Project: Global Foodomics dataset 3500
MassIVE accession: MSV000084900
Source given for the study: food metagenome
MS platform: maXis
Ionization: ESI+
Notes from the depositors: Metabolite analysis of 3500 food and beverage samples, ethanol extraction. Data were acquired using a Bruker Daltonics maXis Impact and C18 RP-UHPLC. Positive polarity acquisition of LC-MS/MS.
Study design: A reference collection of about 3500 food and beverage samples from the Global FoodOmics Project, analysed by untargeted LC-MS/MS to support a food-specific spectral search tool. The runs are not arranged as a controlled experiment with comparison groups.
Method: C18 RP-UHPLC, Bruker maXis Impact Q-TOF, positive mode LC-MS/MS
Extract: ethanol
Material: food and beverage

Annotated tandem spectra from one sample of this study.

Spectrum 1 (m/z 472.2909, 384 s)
93.070 20 C7H9+
107.085 43 C8H11+
121.101 27
123.081 17
123.117 21
133.100 25
135.116 100
137.095 18 C9H13O+
139.111 29 C9H15O+
149.097 43
151.111 54
153.128 42
165.091 67 C10H13O2+
167.106 37 C10H15O2+
183.102 36 C10H15O3+
184.073 15 C9H12O4+•
355.189 38 C22H27O4+ (loss of C2H15NO4)
415.210 18
ID: Likely formula C24H38O8 ([M+NH4]+, ion C24H42NO8+). Class: Prenol lipids.

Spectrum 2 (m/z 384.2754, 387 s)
93.071 16 C7H9+
107.085 30 C8H11+
109.065 10 C7H9O+
109.102 16 C8H13+
115.075 12 C6H11O2+
119.086 16 C9H11+
121.102 15
133.101 30
135.117 100
145.099 11
147.116 16 C11H15+
151.111 11
153.129 10
175.148 53 C13H19+
193.159 30 C13H21O+ (loss of C8H17NO4)
203.143 17 C14H19O+ (loss of C7H19NO4)
221.154 21 C14H21O2+ (loss of C7H17NO3)
289.215 11 C19H29O2+ (loss of C2H9NO3)
ID: Likely formula C21H34O5 ([M+NH4]+, ion C21H38NO5+).

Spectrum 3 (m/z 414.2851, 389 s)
93.070 19 C7H9+
107.085 34 C8H11+
109.101 12 C8H13+
121.101 47
123.080 12
123.116 13
133.102 11
135.117 100
136.120 9
139.111 52 C9H15O+
147.079 9 C10H11O+
149.096 16
151.112 13
153.128 28
165.091 41 C10H13O2+
167.106 49 C10H15O2+
183.101 9 C10H15O3+
357.203 24
ID: Likely formula C22H36O6 ([M+NH4]+, ion C22H40NO6+).

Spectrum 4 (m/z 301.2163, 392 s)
105.070 27 C8H9+ (loss of C12H20O2)
107.086 31 C8H11+ (loss of C12H18O2)
109.101 22 C8H13+ (loss of C12H16O2)
119.086 60 C9H11+ (loss of C11H18O2)
121.101 24
133.101 53
135.117 29
145.101 26 C11H13+ (loss of C9H16O2)
147.117 40 C11H15+ (loss of C9H14O2)
149.132 22 C11H17+ (loss of C9H12O2)
161.132 28 C12H17+ (loss of C8H12O2)
189.164 100 C14H21+ (loss of C6H8O2)
205.122 44 C13H17O2+ (loss of C7H12)
217.122 26 C14H17O2+ (loss of C6H12)
219.138 30 C14H19O2+ (loss of C6H10)
231.138 33 C15H19O2+ (loss of C5H10)
245.153 23 C16H21O2+ (loss of C4H8)
301.216 42 C20H29O2+ precursor
ID: Composition C20H29O2+; not identified further.

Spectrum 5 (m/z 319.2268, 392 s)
105.070 46 C8H9+
107.085 51 C8H11+
119.085 56 C9H11+
121.101 39
133.101 100
135.117 53
145.101 35 C11H13+ (loss of C9H18O3)
147.116 50 C11H15+ (loss of C9H16O3)
149.132 38 C11H17+ (loss of C9H14O3)
177.090 38 C11H13O2+ (loss of C9H18O)
189.164 81 C14H21+ (loss of C6H10O3)
191.107 40 C12H15O2+ (loss of C8H16O)
205.122 67 C13H17O2+ (loss of C7H14O)
217.123 42 C14H17O2+ (loss of C6H14O)
219.139 56 C14H19O2+ (loss of C6H12O)
231.138 44 C15H19O2+ (loss of C5H12O)
245.154 43 C16H21O2+ (loss of C4H10O)
301.216 75 C20H29O2+ (loss of H2O)
ID: Composition C20H31O3+; not identified further.

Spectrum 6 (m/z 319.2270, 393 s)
105.070 54 C8H9+
107.086 53 C8H11+
109.101 40 C8H13+
119.086 64 C9H11+
121.101 45
123.117 37
133.101 100
135.117 53
145.101 42 C11H13+ (loss of C9H18O3)
147.117 60 C11H15+ (loss of C9H16O3)
149.132 44 C11H17+ (loss of C9H14O3)
177.091 43 C11H13O2+ (loss of C9H18O)
189.163 84 C14H21+ (loss of C6H10O3)
191.106 37 C12H15O2+ (loss of C8H16O)
205.122 65 C13H17O2+ (loss of C7H14O)
219.138 53 C14H19O2+ (loss of C6H12O)
245.153 45 C16H21O2+ (loss of C4H10O)
301.217 81 C20H29O2+ (loss of H2O)
ID: Composition C20H31O3+; not identified further.
Chance of each structure for C20H30O3 [M+H]+: hedychilactone A, C=C1C(O)CC2C(C)(C)CCCC2(C)C1CC=C1CCOC1=O: 6% | C=C1CC(O)C2C(C)(C)CCCC2(C)C1CC=C1CCOC1=O: 4% | C=C1CCC2C(C)(C)C(O)CCC2(C)C1CC=C1CCOC1=O: 3% | none of these: 87%

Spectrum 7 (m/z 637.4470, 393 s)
119.085 11 C9H11+
133.101 7
135.116 11
149.133 8 C11H17+
153.091 7 C9H13O2+
189.164 64 C14H21+
190.168 10
191.107 13 C12H15O2+
205.122 33 C13H17O2+
215.180 8 C16H23+
217.122 14 C14H17O2+
219.138 20 C14H19O2+
231.138 22 C15H19O2+
233.153 7 C15H21O2+
245.154 15 C16H21O2+
301.216 100 C20H29O2+
302.219 24
319.227 11 C20H31O3+
ID: Composition C40H61O6+; not identified further.

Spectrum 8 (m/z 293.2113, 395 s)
69.071 12 C5H9+
81.071 16 C6H9+
93.070 11 C7H9+
95.086 12 C7H11+ (loss of C11H18O3)
105.070 10 C8H9+ (loss of C10H20O3)
107.086 19 C8H11+ (loss of C10H18O3)
119.087 9
121.100 11
123.081 11
123.116 25
125.097 11 C8H13O+ (loss of C10H16O2)
133.102 11
135.079 7
135.118 17
145.100 7
149.095 9
151.112 24
293.211 100 C18H29O3+ precursor
ID: Composition C18H29O3+; not identified further.

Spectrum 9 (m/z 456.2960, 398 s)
93.071 14
107.085 26 C8H11+
109.064 10 C7H9O+
109.102 10 C8H13+
121.101 13
123.117 14
125.095 7 C8H13O+
133.100 19
135.117 100
136.119 11
139.110 8
149.095 33
151.111 25
153.127 30
167.107 31 C10H15O2+
301.215 13
341.209 12 C22H29O3+ (loss of C2H13NO4)
399.214 8
ID: Likely formula C24H38O7 ([M+NH4]+, ion C24H42NO7+).

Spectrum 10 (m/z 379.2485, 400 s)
93.071 14
95.086 10 C7H11+
105.071 7 C8H9+
107.086 25 C8H11+
109.065 11 C7H9O+
109.101 20 C8H13+
119.086 7 C9H11+
121.101 26
123.118 16
133.100 14
135.116 44
139.112 10 C9H15O+
149.096 100
150.097 9
151.111 20
153.126 24
167.106 33 C10H15O2+
377.229 7
ID: Composition C22H35O5+; not identified further.

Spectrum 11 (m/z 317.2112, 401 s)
107.085 33 C8H11+
109.101 36 C8H13+
119.085 19 C9H11+ (loss of C11H18O3)
121.101 24
123.116 20
131.085 15 C10H11+ (loss of C10H18O3)
133.100 23
135.080 28 C9H11O+ (loss of C11H18O2)
135.117 33
145.101 23 C11H13+ (loss of C9H16O3)
147.117 15 C11H15+ (loss of C9H14O3)
149.095 29
173.132 16 C13H17+ (loss of C7H12O3)
187.148 73 C14H19+ (loss of C6H10O3)
205.159 52 C14H21O+ (loss of C6H8O2)
229.122 15 C15H17O2+ (loss of C5H12O)
271.207 25 C19H27O+ (loss of CH2O2)
317.211 100 C20H29O3+ precursor
ID: Composition C20H29O3+; not identified further.

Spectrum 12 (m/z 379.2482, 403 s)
93.071 8
95.086 5 C7H11+
105.070 8 C8H9+
107.086 24 C8H11+
109.102 13 C8H13+
119.083 6
121.101 18
123.081 5
123.118 11
133.103 13
135.082 5
135.116 34
139.109 8
145.100 6
149.096 100
151.111 13
153.126 21
167.106 52 C10H15O2+
ID: Composition C22H35O5+; not identified further.

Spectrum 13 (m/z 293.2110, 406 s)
95.048 12 C6H7O+ (loss of C12H22O2)
95.083 4
105.069 4 C8H9+ (loss of C10H20O3)
107.050 4
109.102 4 C8H13+ (loss of C10H16O3)
121.064 5 C8H9O+ (loss of C10H20O2)
121.102 4
131.085 3 C10H11+ (loss of C8H18O3)
133.101 4
135.117 5
145.101 5 C11H13+ (loss of C7H16O3)
147.115 4
149.096 4
151.112 45
152.116 5
159.116 7 C12H15+ (loss of C6H14O3)
165.128 7 C11H17O+ (loss of C7H12O2)
293.212 100 C18H29O3+ precursor
ID: Composition C18H29O3+; not identified further.

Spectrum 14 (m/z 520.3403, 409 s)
86.096 3
104.107 21 C5H14NO+
124.999 6 C2H6O4P+
184.073 100 C5H15NO4P+
185.077 6
258.110 3
337.273 3
502.329 4
520.340 23 C26H51NO7P+ precursor
ID: Lipid: LPC 18:2 (C26H50NO7P, [M+H]+). Double-bond position and branching are not determined.

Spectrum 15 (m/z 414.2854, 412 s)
91.054 7 C7H7+
93.070 13 C7H9+
107.085 21 C8H11+
109.101 6 C8H13+
121.100 12
123.115 9
125.095 12 C8H13O+
133.101 7
135.117 100
136.120 11
137.094 6
139.110 11
143.106 24 C8H15O2+
149.097 7
151.113 15
153.128 17
167.106 13 C10H15O2+
357.205 16
ID: Likely formula C22H36O6 ([M+NH4]+, ion C22H40NO6+).

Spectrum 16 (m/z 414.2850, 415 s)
93.071 15 C7H9+
95.085 5 C7H11+
105.070 7 C8H9+
107.085 30 C8H11+
109.102 8
121.101 8
123.116 30
125.096 6 C8H13O+
133.102 9
135.116 100
136.120 9
143.106 9 C8H15O2+
149.096 7
151.112 26
153.128 5
167.107 10 C10H15O2+
169.122 9 C10H17O2+
357.206 8
ID: Likely formula C22H36O6 ([M+NH4]+, ion C22H40NO6+).

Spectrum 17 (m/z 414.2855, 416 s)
93.070 15 C7H9+
95.050 6 C6H7O+
107.086 36 C8H11+
108.089 4
109.064 5 C7H9O+
109.100 6 C8H13+
121.101 11
123.082 4
123.116 28
125.097 5
133.101 7
135.116 100
136.121 9
151.112 28
152.113 5
167.107 4
169.122 11 C10H17O2+
357.202 15
ID: Likely formula C22H36O6 ([M+NH4]+, ion C22H40NO6+).

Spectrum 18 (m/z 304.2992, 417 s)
91.055 69 C7H7+
93.068 13
107.087 26
119.086 23 C9H11+ (loss of C12H27N)
121.103 12
123.117 14
131.085 18 C10H11+ (loss of C11H27N)
133.101 33
135.118 31
145.099 17
147.118 13
151.111 12
157.101 11
159.121 12
171.118 13
212.238 100 C14H30N+ (loss of C7H8)
213.241 13
304.300 78 C21H38N+ precursor
ID: Composition C21H38N+; not identified further.
Chance of each structure: Benzododecinium, CCCCCCCCCCCC[N+](C)(C)Cc1ccccc1 as [M]+: 30% | CCC(C=C1CC(C(C)=C(C)C)CC(CC)C1CC)=C(C)N as [M+H]+: 4% | C=C1CCCC2(C)C(C(C)C=CC(C)C(C)(C)N)CCC12C as [M+H]+: 4% | none of these: 62%

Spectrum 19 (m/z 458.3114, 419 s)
93.070 14 C7H9+
107.086 26 C8H11+
109.066 8
109.101 12 C8H13+
121.101 12
123.117 13
127.111 8 C8H15O+
133.101 11
135.117 100
136.119 12
149.095 10
151.112 14
153.127 41
167.107 23 C10H15O2+
339.191 7
341.209 27 C22H29O3+ (loss of C2H15NO4)
343.226 7 C22H31O3+ (loss of C2H13NO4)
401.230 10
ID: Likely formula C24H40O7 ([M+NH4]+, ion C24H44NO7+).

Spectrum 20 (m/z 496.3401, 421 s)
86.097 3
104.107 20 C5H14NO+
124.999 7 C2H6O4P+
135.116 3
184.073 100 C5H15NO4P+
185.077 5
258.110 3
313.273 5 C19H37O3+ (loss of C5H14NO4P)
478.329 4
496.339 18 C24H51NO7P+ precursor
ID: LPC 16:0, C24H50NO7P, [M+H]+; lysophosphatidylcholine by its class-specific fragments.

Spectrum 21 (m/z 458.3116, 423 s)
93.070 18 C7H9+
107.085 25 C8H11+
119.085 4 C9H11+
121.101 16
135.117 100
136.120 10
139.111 25 C9H15O+
149.096 8
151.112 5
153.126 11
167.106 37 C10H15O2+
168.110 5
185.117 9 C10H17O3+
207.100 62
208.103 4
267.120 21
341.210 21 C22H29O3+ (loss of C2H15NO4)
401.230 12
ID: Likely formula C24H40O7 ([M+NH4]+, ion C24H44NO7+).

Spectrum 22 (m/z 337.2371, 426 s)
81.070 11 C6H9+
93.067 11
95.085 18 C7H11+
105.068 11
107.085 34 C8H11+
109.101 27 C8H13+
121.100 24
123.080 11
123.117 100
124.123 11
133.100 14
135.117 56
137.098 11
147.081 10 C10H11O+ (loss of C10H22O3)
149.095 16
151.111 76
153.128 16
191.181 31
ID: Composition C20H33O4+; not identified further.

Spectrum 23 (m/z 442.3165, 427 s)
93.070 14 C7H9+
107.085 12 C8H11+
109.100 4
123.116 2
133.100 2
135.117 100
136.120 11
151.112 5
153.127 16
325.213 5
327.229 8 C22H31O2+ (loss of C2H13NO4)
440.350 2
ID: Likely formula C24H40O6 ([M+NH4]+, ion C24H44NO6+). Class: Prenol lipids.

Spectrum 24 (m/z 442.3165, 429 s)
81.071 2
93.070 11 C7H9+
107.085 14 C8H11+
109.064 2
109.102 3
121.102 2
123.117 3
133.102 3
135.117 100
136.120 11
151.111 5
153.127 12
325.214 8
327.229 5
385.236 4
440.354 2
ID: Likely formula C24H40O6 ([M+NH4]+, ion C24H44NO6+). Class: Prenol lipids.

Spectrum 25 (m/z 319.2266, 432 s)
81.069 9 C6H9+
91.055 9 C7H7+
93.068 13
95.085 10 C7H11+
105.070 12 C8H9+
107.086 29 C8H11+
109.100 24 C8H13+
119.084 12
121.100 23
123.116 20
131.084 17
133.101 25
135.117 64
145.101 9 C11H13+ (loss of C9H18O3)
147.080 57 C10H11O+ (loss of C10H20O2)
149.096 100
151.111 15
153.129 20
ID: Composition C20H31O3+; not identified further.

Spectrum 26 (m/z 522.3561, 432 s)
86.097 4 C5H12N+
104.107 21 C5H14NO+
124.999 6 C2H6O4P+
184.073 100 C5H15NO4P+
185.076 5
258.110 3
339.290 4 C21H39O3+ (loss of C5H14NO4P)
504.344 4 C26H51NO6P+ (loss of H2O)
522.356 21 C26H53NO7P+ precursor
ID: Lipid: LPC 18:1 (C26H52NO7P, [M+H]+).

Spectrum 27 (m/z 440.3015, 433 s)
93.070 12 C7H9+
107.086 13
109.065 4
109.102 4
119.086 3
121.102 4
123.117 6
133.102 5
135.116 100
136.120 12
147.117 3
149.095 9
151.112 14
153.126 6
167.107 2
195.139 3
303.232 5 C20H31O2+ (loss of C4H11NO4)
325.213 7
ID: Likely formula C24H38O6 ([M+NH4]+, ion C24H42NO6+).

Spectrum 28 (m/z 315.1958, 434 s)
93.069 9 C7H9+
107.085 11 C8H11+
135.117 15
143.084 11
147.080 55 C10H11O+ (loss of C10H16O2)
149.095 9
171.116 10 C13H15+ (loss of C7H12O3)
181.102 11 C14H13+ (loss of C6H14O3)
185.096 19 C13H13O+ (loss of C7H14O2)
187.075 28 C12H11O2+ (loss of C8H16O)
199.112 28 C14H15O+ (loss of C6H12O2)
201.128 9 C14H17O+ (loss of C6H10O2)
209.096 11
210.104 14 C15H14O+•
213.092 16 C14H13O2+ (loss of C6H14O)
227.107 100 C15H15O2+ (loss of C5H12O)
228.112 18
229.122 20 C15H17O2+ (loss of C5H10O)
ID: Composition C20H27O3+; not identified further.

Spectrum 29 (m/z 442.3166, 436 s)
91.054 3
93.070 21 C7H9+
107.085 18 C8H11+
109.066 3
109.101 5 C8H13+
121.102 2
123.117 7
133.101 5
135.117 100
136.120 11
149.095 2
151.112 11
153.127 17
325.213 26
326.217 4
327.231 9 C22H31O2+ (loss of C2H13NO4)
385.237 4
385.271 4
ID: Likely formula C24H40O6 ([M+NH4]+, ion C24H44NO6+). Class: Prenol lipids.
